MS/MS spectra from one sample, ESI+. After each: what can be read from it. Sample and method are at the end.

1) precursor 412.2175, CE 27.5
- high (above 50% of base peak): 69.071 [C5H9+]
- mid (10-50%): 55.055 [C4H7+] / 69.034 [C4H5O+] / 73.029 [C3H5O2+] / 81.034 [C5H5O+] / 85.029 [C4H5O2+] / 87.008 [C3H3O3+] / 97.029 [C5H5O2+] / 105.018 [C3H5O4+] / 109.029 [C6H5O2+] / 111.117 [C8H15+] / 127.039 [C6H7O3+] / 129.127 [C8H17O+]
- low (below 10%): 57.034 [C3H5O+] / 81.070 [C6H9+] / 95.086 / 145.049 [C6H9O4+] / 147.138 [C8H19O2+]
Annotation: Ion C17H34NO10+, likely [M+NH4]+ of C17H30O10; structure open. Likely class: Fatty Acyls.

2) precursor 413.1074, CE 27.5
- high (above 50% of base peak): 137.023 [C7H5O3+]
- low (below 10%): 81.034 / 97.029 / 109.029 / 111.044 / 127.039 / 155.033 / 299.075
Annotation: Ion formula probably C18H21O11+.

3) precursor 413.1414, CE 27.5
- high (above 50% of base peak): 136.062 [C5H6N5+ protonated adenine] / 162.041 [C6H4N5O+]
- mid (10-50%): 281.099
- low (below 10%): 55.055 / 69.034 / 74.061 [C3H8NO+] / 83.086 / 97.029 / 101.096 / 102.056 [C4H8NO2+] / 119.035 [C5H3N4+] / 120.066 [C4H10NO3+ (piece *NC(C(=O)O)C(C)O)] / 137.023 / 137.046
Annotation: Neutral formula C15H20N6O8 ([M+H]+); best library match N6-Threonylcarbamoyladenosine, SMILES CC(O)C(NC(=O)Nc1ncnc2c1ncn2C1OC(CO)C(O)C1O)C(=O)O. Belongs to Nucleosides, nucleotides, and analogues / Purine nucleosides. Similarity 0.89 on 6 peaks.

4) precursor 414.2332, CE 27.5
- high (above 50% of base peak): 73.029 [C3H5O2+] / 85.029 [C4H5O2+]
- mid (10-50%): 57.034 [C3H5O+] / 61.029 [C2H5O2+] / 69.034 [C4H5O+] / 97.029 [C5H5O2+] / 115.039 [C5H7O3+] / 127.039 [C6H7O3+] / 133.049 [C5H9O4+] / 145.049 [C6H9O4+] / 163.060 [C6H11O5+] / 166.086 [C9H12NO2+]
- low (below 10%): 55.019 [C3H3O+] / 71.013 [C3H3O2+] / 87.045 [C4H7O2+] / 99.044 [C5H7O2+] / 109.029 [C6H5O2+] / 120.081
Annotation: Ion formula C17H36NO10+; adduct and structure open. Likely class: Fatty Acyls.

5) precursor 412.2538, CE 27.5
- high (above 50% of base peak): 59.050 [C3H7O+] / 69.071 [C5H9+] / 111.117 [C8H15+] / 129.127 [C8H17O+]
- mid (10-50%): 57.071 [C4H9+] / 71.086 [C5H11+] / 73.065 [C4H9O+] / 85.029 [C4H5O2+] / 87.045 [C4H7O2+] / 105.055 [C4H9O3+]
- low (below 10%): 55.055 [C4H7+] / 69.034 [C4H5O+] / 77.060 / 85.102 [C6H13+] / 97.029 [C5H5O2+] / 97.065 [C6H9O+] / 127.039 [C6H7O3+] / 259.096
Annotation: Ion C18H38NO9+, likely [M+NH4]+ of C18H34O9; structure open. Likely class: Fatty Acyls.

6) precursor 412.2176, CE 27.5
- high (above 50% of base peak): 69.071 [C5H9+]
- mid (10-50%): 55.055 [C4H7+] / 69.034 [C4H5O+] / 73.029 [C3H5O2+] / 81.034 [C5H5O+] / 85.029 [C4H5O2+] / 87.008 [C3H3O3+] / 97.029 [C5H5O2+] / 105.019 [C3H5O4+] / 109.029 [C6H5O2+] / 111.117 [C8H15+] / 127.039 [C6H7O3+] / 129.127 [C8H17O+]
- low (below 10%): 57.034 [C3H5O+] / 61.029 [C2H5O2+] / 145.049 [C6H9O4+] / 147.138 [C8H19O2+] / 231.050
Annotation: Ion C17H34NO10+, likely [M+NH4]+ of C17H30O10; structure open. Likely class: Fatty Acyls.

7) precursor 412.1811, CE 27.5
- high (above 50% of base peak): 69.071 [C5H9+] / 85.029 [C4H5O2+] / 87.008 [C3H3O3+] / 127.039 [C6H7O3+]
- mid (10-50%): 55.019 [C3H3O+] / 61.029 [C2H5O2+] / 69.034 [C4H5O+] / 73.029 [C3H5O2+] / 81.034 [C5H5O+] / 97.029 [C5H5O2+] / 99.044 [C5H7O2+] / 105.019 [C3H5O4+] / 109.029 [C6H5O2+] / 111.117 [C8H15+] / 129.127 [C8H17O+] / 145.050 [C6H9O4+] / 159.029 [C6H7O5+] / 231.049
Annotation: Ion C16H30NO11+, likely [M+NH4]+ of C16H26O11; structure open.

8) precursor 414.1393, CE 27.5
- high (above 50% of base peak): 137.023 [C7H5O3+]
- mid (10-50%): 81.034 [C5H5O+] / 199.075 [C13H11O2+]
- low (below 10%): 69.034 / 85.029 [C4H5O2+] / 93.034 / 95.050 / 97.029 / 109.029 / 111.044 [C6H7O2+] / 127.039 / 128.062 / 155.034 [C7H7O4+] / 184.052 / 189.054 / 217.086 / 281.066 / 299.076 [C13H15O8+ (loss of C5H9NO2)]
Annotation: Ion formula C18H24NO10+; adduct and structure open.

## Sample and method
Study organism: Alsophila spinulosa
Acquired on: Q Exactive
Study: Reference metabolome of Alsophila spinulosa, several tissues, redundant spectra removed
